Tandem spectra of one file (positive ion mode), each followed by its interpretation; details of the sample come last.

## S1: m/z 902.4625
86.0965 68 C5H12N+
120.0809 388 C8H10N+
167.0818 135 C8H11N2O2+
184.1084 98 C8H14N3O2+
195.0767 91 C9H11N2O3+
212.1032 450 C9H14N3O3+
229.1549 999 C11H21N2O3+
332.1250 92
350.1350 138
440.2509 378
Annotation: Ion formula C42H64N9O13+; adduct and structure open. Elutes at 163 s.

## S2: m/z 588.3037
120.0810 66 C8H10N+
183.1132 82 C9H15N2O2+
183.1493 63 C10H19N2O+
199.1079 459 C9H15N2O3+
217.1339 285 C13H17N2O+
227.1030 620 C10H15N2O4+
229.1186 215 C10H17N2O4+
245.1315 99
344.1821 999 C15H26N3O6+
588.3033 89 precursor
Annotation: Likely formula C29H41N5O8 ([M+H]+, ion C29H42N5O8+). Likely class: Polypeptides. Elutes at 165 s.
Candidates for C29H41N5O8 [M+H]+, with the chance of each: CC(C)C(NC(=O)C(CCC(=O)O)NC(=O)C1CCCN1C(=O)C(Cc1ccccc1)NC(=O)C1CCCN1)C(=O)O (in silico): 0.18 | CC(C)C(NC(=O)C(CCC(=O)O)NC(=O)C1CCCN1C(=O)C1CCCN1C(=O)C(N)Cc1ccccc1)C(=O)O (in silico): 0.03 | not listed: 0.79

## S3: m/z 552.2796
188.0683 17
195.0741 49 C7H12N2NaO3+
296.1365 113
324.1320 39 C16H19N3NaO3+
342.1429 254 C16H21N3NaO4+
438.2113 27 C21H29N5NaO4+
439.1955 615 C21H28N4NaO5+
552.2797 999 precursor
Annotation: Likely formula C27H39N5O6 ([M+Na]+, ion C27H39N5NaO6+). Elutes at 166 s.
Candidates for C27H39N5O6 [M+Na]+, with the chance of each: CCC(C)C(NC(=O)C1CCCN1C(=O)C(Cc1ccccc1)NC(=O)CNC(=O)C1CCCN1)C(=O)O (in silico): 0.07 | CCC(C)C(NC(=O)C1CCCN1C(=O)C(Cc1ccccc1)NC(=O)C1CCCN1C(=O)CN)C(=O)O: 0.04 | CC(C)CC(NC(=O)C1CCCN1C(=O)C(Cc1ccccc1)NC(=O)CNC(=O)C1CCCN1)C(=O)O (in silico): 0.03 | not listed: 0.86

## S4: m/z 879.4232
116.0707 217 C5H10NO2+
120.0811 241 C8H10N+
133.0611 407 C4H9N2O3+
136.0763 202 C8H10NO+
216.0992 172 C9H10N7+
233.1287 999 C13H17N2O2+
244.0928 953 C9H14N3O5+
261.1237 850 C14H17N2O3+
376.1882 462
391.1619 375
Annotation: Likely formula C43H58N8O12 ([M+H]+, ion C43H59N8O12+). Elutes at 171 s.

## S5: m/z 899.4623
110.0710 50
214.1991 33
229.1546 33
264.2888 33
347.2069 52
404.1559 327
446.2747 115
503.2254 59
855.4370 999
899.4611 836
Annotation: Unknown. Elutes at 180 s.

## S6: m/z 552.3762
86.0966 277 C5H12N+
98.0602 29
126.0550 26
183.1494 346 C10H19N2O+
211.1443 422 C11H19N2O2+
229.1549 999 C11H21N2O3+
324.2281 137 C17H30N3O3+
342.2391 77 C17H32N3O4+
439.2920 29
552.3759 186 precursor
Annotation: Likely formula C28H49N5O6 ([M+H]+, ion C28H50N5O6+). Likely class: Carboxylic acids and derivatives. Elutes at 182 s.
Candidates for C28H49N5O6 [M+H]+, with the chance of each: CC(C)CC(N)C(=O)N1CCCC1C(=O)NC(CC(C)C)C(=O)N1CCCC1C(=O)NC(CC(C)C)C(=O)O: 0.33 | CCC(C)C(N)C(=O)N1CCCC1C(=O)NC(C(=O)N1CCCC1C(=O)NC(C(=O)O)C(C)CC)C(C)CC (in silico): 0.10 | not listed: 0.57

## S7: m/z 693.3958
86.0965 13
138.0525 14
217.0419 11
229.1559 9
336.1909 98
382.1747 19 C19H25N3NaO4+
433.2420 242
534.3055 52 C28H41N5NaO4+
580.3113 361
693.3957 999 precursor
Annotation: Likely formula C35H54N6O7 ([M+Na]+, ion C35H54N6NaO7+). Likely class: Polypeptides. Elutes at 187 s.
Candidates for C35H54N6O7 [M+Na]+, with the chance of each: CC(C)CC(NC(=O)C(Cc1ccccc1)NC(=O)C1CCCN1C(=O)C1CCCN1C(=O)C(NC(=O)C(N)C(C)C)C(C)C)C(=O)O: 0.45 | CCC(C)C(NC(=O)C(Cc1ccccc1)NC(=O)C1CCCN1C(=O)C1CCCN1C(=O)C(NC(=O)C(N)C(C)C)C(C)C)C(=O)O (in silico): 0.05 | not listed: 0.50

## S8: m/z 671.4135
98.0601 75 C5H8NO+
120.0808 217 C8H10N+
126.0550 96 C6H8NO2+
217.1338 234 C13H17N2O+
245.1285 158 C14H17N2O2+
263.1389 72 C14H19N2O3+
279.1701 120 C15H23N2O3+
360.1921 103 C19H26N3O4+
376.2234 140 C20H30N3O4+
473.2762 999 C25H37N4O5+
Annotation: Likely formula C35H54N6O7 ([M+H]+, ion C35H55N6O7+). Likely class: Polypeptides. Elutes at 187 s.
Candidates for C35H54N6O7 [M+H]+, with the chance of each: CC(C)CC(NC(=O)C(Cc1ccccc1)NC(=O)C1CCCN1C(=O)C1CCCN1C(=O)C(NC(=O)C(N)C(C)C)C(C)C)C(=O)O: 0.47 | CCC(C)C(NC(=O)C(Cc1ccccc1)NC(=O)C1CCCN1C(=O)C1CCCN1C(=O)C(NC(=O)C(N)C(C)C)C(C)C)C(=O)O (in silico): 0.03 | not listed: 0.50

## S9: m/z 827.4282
98.0601 218 C5H8NO+
120.0809 999 C8H10N+
126.0554 210 C6H8NO2+
217.1338 591 C13H17N2O+
245.1312 461
342.1828 329
360.1924 197
427.2712 198
583.3259 311
827.4306 842 precursor
Annotation: Likely formula C40H58N8O11 ([M+H]+, ion C40H59N8O11+). Elutes at 191 s.

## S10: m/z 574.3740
86.0965 133 C5H12N+
110.0713 413 C5H8N3+
166.0612 288 C7H8N3O2+
183.1493 132 C10H19N2O+
223.1556 217 C11H19N4O+
234.1239 246 C12H16N3O2+
251.1503 999 C12H19N4O2+
364.2348 699 C18H30N5O3+
376.1984 170 C18H26N5O4+
574.3777 139 precursor
Annotation: Likely formula C29H47N7O5 ([M+H]+, ion C29H48N7O5+). Elutes at 192 s.

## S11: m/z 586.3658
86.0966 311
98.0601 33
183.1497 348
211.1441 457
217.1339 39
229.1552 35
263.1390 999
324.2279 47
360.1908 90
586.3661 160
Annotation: Unassigned. Elutes at 194 s.

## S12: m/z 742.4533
86.0964 298 C5H12N+
120.0811 206 C8H10N+
127.0868 337 C6H11N2O+
155.0818 527 C7H11N2O2+
183.1494 999 C10H19N2O+
211.1441 683 C11H19N2O2+
217.1340 200 C13H17N2O+
324.2284 185 C17H30N3O3+
441.3066 273 C22H41N4O5+
625.3704 151 C33H49N6O6+
Annotation: Likely formula C38H59N7O8 ([M+H]+, ion C38H60N7O8+). Likely class: Polypeptides. Elutes at 196 s.
Candidates for C38H59N7O8 [M+H]+, with the chance of each: CCC(C)C(NC(=O)C(NC(=O)C1CCCN1C(=O)C(Cc1ccccc1)NC(=O)C1CCCN1C(=O)CN)C(C)CC)C(=O)NC(C(=O)O)C(C)C: 0.48 | CCC(C)C(NC(=O)C1CCCN1C(=O)C(Cc1ccccc1)NC(=O)C1CCCN1C(=O)CN)C(=O)NC(CC(C)C)C(=O)NC(C(=O)O)C(C)C: 0.12 | not listed: 0.40

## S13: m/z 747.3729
86.0966 262 C5H12N+
116.0707 115 C5H10NO2+
136.0758 101 C8H10NO+
231.1129 27
233.1287 999 C13H17N2O2+
261.1234 354 C14H17N2O3+
279.1337 50 C14H19N2O4+
372.1923 43 C20H26N3O4+
376.1871 154 C19H26N3O5+
469.2450 81
Annotation: Likely formula C39H50N6O9 ([M+H]+, ion C39H51N6O9+). Likely class: Polypeptides. Elutes at 197 s.
Candidates for C39H50N6O9 [M+H]+, with the chance of each: CC(C)CC(NC(=O)C(Cc1ccccc1)NC(=O)C1CCC(=O)N1)C(=O)N1CCCC1C(=O)NC(Cc1ccc(O)cc1)C(=O)N1CCCC1C(=O)O (in silico): 0.18 | not listed: 0.82

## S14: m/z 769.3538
280.1065 12 C14H15N3NaO2+
281.0905 12 C14H14N2NaO3+
301.1168 50
366.1806 22
398.1702 28
412.1841 56
509.2371 91
626.2952 102 C33H41N5NaO6+
672.3017 122
769.3539 999 precursor
Annotation: Likely formula C39H50N6O9 ([M+Na]+, ion C39H50N6NaO9+). Elutes at 198 s.

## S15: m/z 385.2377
81.0702 267 C6H9+
97.1013 999 C7H13+
117.0701 116 C9H9+
125.0965 92 C8H13O+
129.0700 130 C10H9+
131.0857 366 C10H11+
155.0860 106 C12H11+
169.1017 131 C13H13+
197.1324 108 C15H17+
385.2388 230 precursor
Annotation: Ion formula C24H33O4+; adduct and structure open. Elutes at 259 s.

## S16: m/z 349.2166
155.0858 126 C12H11+
167.0855 123 C13H11+
169.1015 137 C13H13+
181.1012 157 C14H13+
183.1171 131 C14H15+
195.1171 135 C15H15+
209.1327 141 C16H17+
238.1718 195 C18H22+•
303.2097 110
349.2169 999 precursor
Annotation: Ion formula C24H29O2+; adduct and structure open. Elutes at 259 s.

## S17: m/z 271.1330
97.0285 117 C5H5O2+
117.0701 126 C9H9+
131.0856 112 C10H11+
159.0806 145 C11H11O+
160.0883 116 C11H12O+•
175.1120 112 C12H15O+ loss of C5H4O2
207.1170 193 C16H15+ loss of CH2O2 + H2O
225.1277 199 C16H17O+ loss of CH2O2
253.1223 277 C17H17O2+ loss of H2O
271.1326 999 precursor
Annotation: Tentative composition C17H19O3+. Elutes at 260 s.

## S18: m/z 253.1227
129.0699 68 C10H9+
155.0856 78 C12H11+ loss of C5H6O2
167.0857 188 C13H11+ loss of C4H6O2
168.0936 129 C13H12+•
179.0857 88 C14H11+ loss of C3H6O2
193.1012 92 C15H13+ loss of C2H4O2
207.1171 478 C16H15+ loss of CH2O2
225.1275 75 C16H17O+ loss of CO
235.1120 251 C17H15O+ loss of H2O
253.1223 999 precursor
Annotation: Ion formula C17H17O2+; adduct and structure open. Elutes at 261 s.

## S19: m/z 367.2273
91.0544 278 C7H7+
93.0698 215 C7H9+
105.0702 279 C8H9+
119.0493 199 C8H7O+
131.0855 279 C10H11+
133.0648 270 C9H9O+
173.1322 194 C13H17+
237.1636 191 C18H21+
349.2161 487 C24H29O2+ loss of H2O
367.2267 999 precursor
Annotation: Ion formula C24H31O3+; adduct and structure open. Elutes at 269 s.

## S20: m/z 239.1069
153.0698 76 C12H9+ loss of C4H6O2
154.0778 311 C12H10+•
165.0700 60 C13H9+ loss of C3H6O2
167.0858 64 C13H11+ loss of C3H4O2
178.0778 175 C14H10+•
179.0854 96 C14H11+ loss of C2H4O2
193.1013 501 C15H13+ loss of CH2O2
203.0862 83 C16H11+ loss of 2 H2O
221.0964 583 C16H13O+ loss of H2O
239.1068 999 precursor
Annotation: Ion formula C16H15O2+; adduct and structure open. Elutes at 272 s.

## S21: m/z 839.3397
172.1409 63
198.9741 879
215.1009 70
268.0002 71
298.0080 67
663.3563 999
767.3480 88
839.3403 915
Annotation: Unassigned. Elutes at 277 s.

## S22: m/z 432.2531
145.1011 178 C11H13+
157.1014 83 C12H13+
159.1171 82 C12H15+
171.1168 149 C13H15+
182.1183 310 C10H16NO2+
209.1330 188 C16H17+
223.1482 209 C17H19+
251.1432 178 C18H19O+
299.2135 77
432.2541 999 precursor
Annotation: Ion formula C28H34NO3+; adduct and structure open. Elutes at 286 s.

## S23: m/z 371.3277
84.0809 999 C5H10N+
120.0571 93
129.1022 845 C6H13N2O+
130.0865 398 C6H12NO2+
147.1127 305 C6H15N2O2+
192.8861 53
268.2626 68
297.0250 57
371.3277 690 precursor
Annotation: Ion formula C21H43N2O3+; adduct and structure open. Likely class: Carboxylic acids and derivatives. Elutes at 292 s.

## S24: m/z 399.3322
112.0871 62 C5H10N3+
115.0866 63 C5H11N2O+
116.0708 110 C5H10NO2+
130.0977 18 C5H12N3O+
158.0926 231 C6H12N3O2+
175.1191 148 C6H15N4O2+
339.3020 29 C20H39N2O2+ loss of CH4N2O
340.2828 98
382.3065 110 C21H40N3O3+ loss of NH3
399.3335 999 precursor
Annotation: Likely formula C21H42N4O3 ([M+H]+, ion C21H43N4O3+). Likely class: Carboxylic acids and derivatives. Elutes at 294 s.

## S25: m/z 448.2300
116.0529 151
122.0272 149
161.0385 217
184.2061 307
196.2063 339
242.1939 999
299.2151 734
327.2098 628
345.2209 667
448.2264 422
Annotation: No annotation. Elutes at 308 s.

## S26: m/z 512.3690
84.0445 156 C4H6NO+
89.0598 31
102.0551 306 C4H8NO2+
115.0867 999 C5H11N2O+
268.2640 109 C17H34NO+
370.2946 38
398.2926 25
451.2197 72
467.3539 25
471.1310 135
Annotation: Likely formula C27H49N3O6 ([M+H]+, ion C27H50N3O6+). Likely class: Carboxylic acids and derivatives. Elutes at 311 s.
Candidates for C27H49N3O6 [M+H]+, with the chance of each: CCCCCCCCCCCCCCC(O)CC(=O)NC(CCC(=O)O)C(=O)N1CCCC1C(N)=O (in silico): 0.06 | CCCCCCCCCCCCCCC(O)CC(=O)NC(CCC(=O)O)C(=O)NC1CCCNC1=O (in silico): 0.04 | not listed: 0.90

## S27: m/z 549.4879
81.0701 477 C6H9+
83.0857 273 C6H11+
95.0856 556 C7H11+
97.1013 201 C7H13+
109.1013 257 C8H13+
121.1013 225 C9H13+
123.1168 143 C9H15+
135.1169 141 C10H15+
299.2575 247 C18H35O3+
549.4883 999 precursor
Annotation: Ion formula C35H65O4+; adduct and structure open. Elutes at 317 s.

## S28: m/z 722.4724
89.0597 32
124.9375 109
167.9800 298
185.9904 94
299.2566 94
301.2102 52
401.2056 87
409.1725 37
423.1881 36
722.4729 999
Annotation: No annotation. Elutes at 318 s.

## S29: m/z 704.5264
81.0701 163 C6H9+
83.0856 140 C6H11+
95.0856 230 C7H11+
97.1013 114 C7H13+
109.1013 123 C8H13+
121.1015 67 C9H13+
123.1168 75 C9H15+
313.2720 57
549.4888 132 C35H65O4+
563.5040 999 C36H67O4+
Annotation: Fragments are those of a phosphatidylethanolamine. Mass fits PE 33:1, C38H74NO8P, as [M+H]+. Elutes at 334 s.

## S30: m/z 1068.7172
86.0966 999 C5H12N+
102.0551 257 C4H8NO2+
199.1807 346 C11H23N2O+
227.1757 354 C12H23N2O2+
240.2323 275 C15H30NO+
328.1863 218 C15H26N3O5+
370.2595 983
441.2713 430
483.3434 660
596.4286 396
Annotation: Tentative composition C54H98N7O14+. This ion alone may not settle the call. Elutes at 337 s.

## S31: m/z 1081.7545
86.0966 999 C5H12N+
199.1802 294 C11H23N2O+
201.1236 245 C9H17N2O3+
227.1759 316 C12H23N2O2+
328.1874 158
342.2041 129
352.2511 253
370.2585 207 C20H36NO5+
441.2711 127
685.4540 317
Annotation: Likely formula C55H97N7O13 ([M+NH4]+, ion C55H101N8O13+). Likely class: Peptidomimetics. Elutes at 345 s.

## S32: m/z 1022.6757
84.0446 173 C4H6NO+
86.0966 999 C5H12N+
185.1651 118 C10H21N2O+
199.1808 359 C11H23N2O+
201.1236 235 C9H17N2O3+
227.1758 277 C12H23N2O2+
328.1867 163 C15H26N3O5+
370.2588 155 C20H36NO5+
441.2721 149 C21H37N4O6+
671.4357 144
Annotation: Likely formula C52H91N7O13 ([M+H]+, ion C52H92N7O13+). Likely class: Peptidomimetics. Elutes at 347 s.
Candidates for C52H91N7O13 [M+H]+, with the chance of each: CC(C)CCCCCCCCCC1CC(=O)NC(CCC(=O)O)C(=O)NC(CC(C)C)C(=O)NC(CC(C)C)C(=O)NC(C(C)C)C(=O)NC(CC(=O)O)C(=O)NC(CC(C)C)C(=O)NC(C(C)C)C(=O)O1: 0.44 | CCC(C)CCCCCCCCC1CC(=O)NC(CCC(=O)O)C(=O)NC(CC(C)C)C(=O)NC(CC(C)C)C(=O)NC(C(C)C)C(=O)NC(CC(=O)O)C(=O)NC(CC(C)C)C(=O)NC(C(C)C)C(=O)O1: 0.12 | CCCCCCCCCCCCCC1OC(=O)C(CC(C)C)NC(=O)C(CC(C)C)NC(=O)C(CC(=O)O)NC(=O)C(C(C)C)NC(=O)C(CC(C)C)NC(=O)C(C(C)C)NC(=O)C(CCC(=O)O)NC1=O: 0.04 | not listed: 0.40

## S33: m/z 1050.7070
84.0446 171 C4H6NO+
86.0966 999 C5H12N+
199.1807 317 C11H23N2O+
201.1234 216 C9H17N2O3+
227.1758 292 C12H23N2O2+
229.1187 125 C10H17N2O4+
366.2649 127
384.2750 161
441.2713 158
685.4496 299
Annotation: Likely formula C54H95N7O13 ([M+H]+, ion C54H96N7O13+). Likely class: Peptidomimetics. Elutes at 348 s.
Candidates for C54H95N7O13 [M+H]+, with the chance of each: Surfactin D, CC(C)CCCCCCCCCCC1CC(=O)NC(CCC(=O)O)C(=O)NC(CC(C)C)C(=O)NC(CC(C)C)C(=O)NC(C(C)C)C(=O)NC(CC(=O)O)C(=O)NC(CC(C)C)C(=O)NC(CC(C)C)C(=O)O1: 0.15 | CCCCCCCCCCCCCC1CC(=O)NC(CCC(=O)O)C(=O)NC(CC(C)C)C(=O)NC(CC(C)C)C(=O)NC(C(C)C)C(=O)NC(CC(=O)O)C(=O)NC(CC(C)C)C(=O)NC(CC(C)C)C(=O)O1 (in silico): 0.14 | CCC(C)C1NC(=O)C(CC(C)C)NC(=O)C(CC(=O)O)NC(=O)C(C(C)C)NC(=O)C(CC(C)C)NC(=O)C(CC(C)C)NC(=O)C(CCC(=O)O)NC(=O)CC(CCCCCCCCCCC(C)C)OC1=O (in silico): 0.04 | not listed: 0.67

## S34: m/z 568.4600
81.0701 81 C6H9+
84.0808 47 C5H10N+
102.0914 193 C5H12NO+
123.1169 278 C9H15+
284.1492 68 C14H22NO5+
311.2939 456 C20H39O2+
368.3528 999 C23H46NO2+
394.3691 44 C25H48NO2+
396.2733 40
568.4592 565 precursor
Annotation: Likely formula C33H61NO6 ([M+H]+, ion C33H62NO6+). Elutes at 348 s.
Candidates for C33H61NO6 [M+H]+, with the chance of each: CCCCCCCCCCCCCCCCCC(=O)OCCN1C(C)(C)CC(OC(=O)CCC(=O)O)CC1(C)C (in silico): 0.22 | not listed: 0.78

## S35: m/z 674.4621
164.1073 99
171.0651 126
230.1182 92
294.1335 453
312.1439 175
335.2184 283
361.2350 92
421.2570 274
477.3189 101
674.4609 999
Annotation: No confident match or formula. Elutes at 360 s.

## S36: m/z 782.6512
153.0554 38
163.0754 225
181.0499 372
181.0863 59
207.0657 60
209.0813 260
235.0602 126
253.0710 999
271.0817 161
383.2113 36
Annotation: Unknown. Elutes at 362 s.

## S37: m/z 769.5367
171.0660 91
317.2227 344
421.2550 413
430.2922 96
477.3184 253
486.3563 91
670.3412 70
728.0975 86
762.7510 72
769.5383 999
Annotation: Unknown. Elutes at 365 s.

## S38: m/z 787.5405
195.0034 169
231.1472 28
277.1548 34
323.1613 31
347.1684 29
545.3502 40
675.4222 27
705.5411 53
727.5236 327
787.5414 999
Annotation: Not annotated. Elutes at 369 s.

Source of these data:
Sample origin: Bacillus subtilis
Mass spectrometer: Q Exactive
Medium: LB
Title: Bacilus subtilis fungus interaction II
Tags: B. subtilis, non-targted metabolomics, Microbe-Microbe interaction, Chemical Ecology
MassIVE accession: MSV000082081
